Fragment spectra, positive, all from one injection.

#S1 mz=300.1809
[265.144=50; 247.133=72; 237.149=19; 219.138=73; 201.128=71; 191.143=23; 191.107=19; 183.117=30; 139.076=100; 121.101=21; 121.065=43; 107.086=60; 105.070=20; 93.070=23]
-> The ion is C15H26NO5+. Estimated probability 1.00. Eluted at 3.6 min.
Peak assignments: 265.144 C15H21O4+ (H2O + NH3 lost); 247.133 C15H19O3+ (2 H2O + NH3 lost); 237.149 C14H21O3+ (CH5NO2 lost); 219.138 C14H19O2+ (CH7NO3 lost); 201.128 C14H17O+ (CH9NO4 lost); 191.143 C13H19O+; 191.107 C12H15O2+; 183.117 C14H15+; 139.076 C8H11O2+; 121.101 C9H13+; 121.065 C8H9O+; 107.086 C8H11+; 105.070 C8H9+; 93.070 C7H9+

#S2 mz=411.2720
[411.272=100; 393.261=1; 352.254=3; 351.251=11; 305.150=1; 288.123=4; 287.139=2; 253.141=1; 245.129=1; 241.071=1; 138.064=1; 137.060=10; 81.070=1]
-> Ion C21H40NaO6+, likely [M+Na]+ of C21H40O6; structure open. Estimated probability 0.98. Eluted at 3.6 min.
Peak assignments: 411.272 C21H40NaO6+ (precursor); 393.261 C21H38NaO5+ (H2O lost); 351.251 C19H36NaO4+ (C2H4O2 lost); 253.141 C12H22NaO4+; 137.060 C8H9O2+; 81.070 C6H9+

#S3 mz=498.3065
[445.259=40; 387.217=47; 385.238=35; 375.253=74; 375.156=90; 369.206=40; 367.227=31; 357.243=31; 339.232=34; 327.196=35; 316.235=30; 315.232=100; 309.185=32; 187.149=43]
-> The ion is C26H44NO8+. Estimated probability 0.93. Eluted at 3.5 min.
Peak assignments: 445.259 C26H37O6+ (2 H2O + NH3 lost); 387.217 C23H31O5+; 385.238 C24H33O4+; 375.253 C23H35O4+; 369.206 C23H29O4+; 367.227 C24H31O3+; 357.243 C23H33O3+; 339.232 C23H31O2+; 315.232 C21H31O2+; 187.149 C14H19+

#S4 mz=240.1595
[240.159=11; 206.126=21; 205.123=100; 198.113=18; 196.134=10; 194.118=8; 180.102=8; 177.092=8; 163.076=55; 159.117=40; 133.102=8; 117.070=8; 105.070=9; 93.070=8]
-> The ion is C13H22NO3+. Estimated probability 1.00. Eluted at 3.4 min.
Peak assignments: 240.159 C13H22NO3+ (precursor); 205.123 C13H17O2+ (H2O + NH3 lost); 198.113 C10H16NO3+ (C3H6 lost); 196.134 C11H18NO2+ (C2H4O lost); 194.118 C11H16NO2+ (C2H6O lost); 180.102 C10H14NO2+ (C3H8O lost); 177.092 C11H13O2+ (C2H9NO lost); 163.076 C10H11O2+ (C3H11NO lost); 159.117 C12H15+ (CH7NO3 lost); 133.102 C10H13+; 117.070 C9H9+; 105.070 C8H9+; 93.070 C7H9+

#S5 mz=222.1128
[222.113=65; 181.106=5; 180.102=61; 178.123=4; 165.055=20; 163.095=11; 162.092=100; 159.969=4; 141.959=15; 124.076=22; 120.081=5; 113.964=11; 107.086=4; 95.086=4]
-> The ion is C12H16NO3+. Estimated probability 0.96. Eluted at 3.3 min.
Peak assignments: 222.113 C12H16NO3+ (precursor); 180.102 C10H14NO2+ (C2H2O lost); 165.055 C9H9O3+ (C3H7N lost); 162.092 C10H12NO+ (C2H4O2 lost); 124.076 C7H10NO+ (C5H6O2 lost); 120.081 C8H10N+; 95.086 C7H11+

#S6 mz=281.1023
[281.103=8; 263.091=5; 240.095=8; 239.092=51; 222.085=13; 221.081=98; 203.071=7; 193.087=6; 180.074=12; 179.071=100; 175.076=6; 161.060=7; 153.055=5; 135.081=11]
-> Ion C14H17O6+, likely [M+H]+ of C14H16O6; structure open. Estimated probability 0.86. Eluted at 3.3 min.
Peak assignments: 281.103 C14H17O6+ (precursor); 263.091 C14H15O5+ (H2O lost); 239.092 C12H15O5+ (C2H2O lost); 221.081 C12H13O4+ (C2H4O2 lost); 203.071 C12H11O3+ (C2H6O3 lost); 193.087 C11H13O3+ (C3H4O3 lost); 179.071 C10H11O3+; 175.076 C11H11O2+; 161.060 C10H9O2+; 153.055 C8H9O3+; 135.081 C9H11O+

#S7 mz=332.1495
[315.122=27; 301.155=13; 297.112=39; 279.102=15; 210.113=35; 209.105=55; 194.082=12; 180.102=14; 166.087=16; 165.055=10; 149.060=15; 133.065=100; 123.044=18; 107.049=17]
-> The ion is C18H22NO5+. Likely class: Furanoid lignans. Estimated probability 1.00. Eluted at 3.3 min.
Peak assignments: 315.122 C18H19O5+ (NH3 lost); 297.112 C18H17O4+ (H2O + NH3 lost); 279.102 C18H15O3+ (2 H2O + NH3 lost); 210.113 C11H16NO3+; 209.105 C11H15NO3+•; 194.082 C10H12NO3+; 180.102 C10H14NO2+; 166.087 C9H12NO2+; 165.055 C9H9O3+; 149.060 C9H9O2+; 133.065 C9H9O+; 123.044 C7H7O2+; 107.049 C7H7O+

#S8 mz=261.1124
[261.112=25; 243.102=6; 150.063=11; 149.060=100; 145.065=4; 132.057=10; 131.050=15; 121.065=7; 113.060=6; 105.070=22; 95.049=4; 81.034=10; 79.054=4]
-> The ion is C15H17O4+. Estimated probability 1.00. Eluted at 3.5 min.
Peak assignments: 261.112 C15H17O4+ (precursor); 243.102 C15H15O3+ (H2O lost); 149.060 C9H9O2+; 132.057 C9H8O+•; 131.050 C9H7O+; 121.065 C8H9O+; 113.060 C6H9O2+; 105.070 C8H9+; 81.034 C5H5O+; 79.054 C6H7+

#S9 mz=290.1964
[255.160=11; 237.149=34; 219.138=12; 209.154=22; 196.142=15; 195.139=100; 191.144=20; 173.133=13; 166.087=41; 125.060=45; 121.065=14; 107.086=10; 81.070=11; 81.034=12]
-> Ion C14H28NO5+, likely [M+NH4]+ of C14H24O5; structure open. Estimated probability 0.95. Eluted at 3.5 min.
Peak assignments: 255.160 C14H23O4+ (H2O + NH3 lost); 237.149 C14H21O3+ (2 H2O + NH3 lost); 219.138 C14H19O2+ (H9NO3 lost); 209.154 C13H21O2+ (CH7NO3 lost); 195.139 C12H19O2+ (C2H9NO3 lost); 191.144 C13H19O+ (CH9NO4 lost); 173.133 C13H17+; 125.060 C7H9O2+; 121.065 C8H9O+; 107.086 C8H11+; 81.070 C6H9+; 81.034 C5H5O+

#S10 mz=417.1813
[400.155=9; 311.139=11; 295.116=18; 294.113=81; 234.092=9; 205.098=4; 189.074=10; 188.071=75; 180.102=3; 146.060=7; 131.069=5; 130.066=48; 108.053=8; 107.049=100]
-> Ion C25H25N2O4+, likely [M+H]+ of C25H24N2O4; structure open. Estimated probability 0.99. Eluted at 3.3 min.
Peak assignments: 400.155 C25H22NO4+ (NH3 lost); 311.139 C18H19N2O3+; 294.113 C18H16NO3+; 234.092 C16H12NO+; 188.071 C11H10NO2+; 146.060 C9H8NO+; 130.066 C9H8N+; 107.049 C7H7O+

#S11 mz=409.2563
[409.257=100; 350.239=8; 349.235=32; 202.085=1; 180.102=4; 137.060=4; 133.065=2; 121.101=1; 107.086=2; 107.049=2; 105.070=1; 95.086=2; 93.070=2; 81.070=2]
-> Ion C21H38NaO6+, likely [M+Na]+ of C21H38O6; structure open. Estimated probability 0.91. Eluted at 3.5 min.
Peak assignments: 409.257 C21H38NaO6+ (precursor); 349.235 C19H34NaO4+ (C2H4O2 lost); 137.060 C8H9O2+; 133.065 C9H9O+; 121.101 C9H13+; 107.086 C8H11+; 107.049 C7H7O+; 105.070 C8H9+; 95.086 C7H11+; 93.070 C7H9+; 81.070 C6H9+

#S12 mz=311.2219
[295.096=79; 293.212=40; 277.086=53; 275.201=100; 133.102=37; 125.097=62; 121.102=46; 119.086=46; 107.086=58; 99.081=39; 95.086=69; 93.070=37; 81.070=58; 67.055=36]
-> The ion is C18H31O4+. Estimated probability 1.00. Eluted at 3.3 min.
Peak assignments: 293.212 C18H29O3+ (H2O lost); 275.201 C18H27O2+ (2 H2O lost); 133.102 C10H13+; 125.097 C8H13O+; 121.102 C9H13+; 119.086 C9H11+; 107.086 C8H11+; 99.081 C6H11O+; 95.086 C7H11+; 93.070 C7H9+; 81.070 C6H9+; 67.055 C5H7+

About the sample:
Organism: Homo sapiens
Instrument: Q Exactive
Sample metadata: extract: methanol-water (1:1); treatment: omnivore diet; material form: lyophilized; method: Q Exactive, C18 reverse phase, positive mode; material: feces
Study: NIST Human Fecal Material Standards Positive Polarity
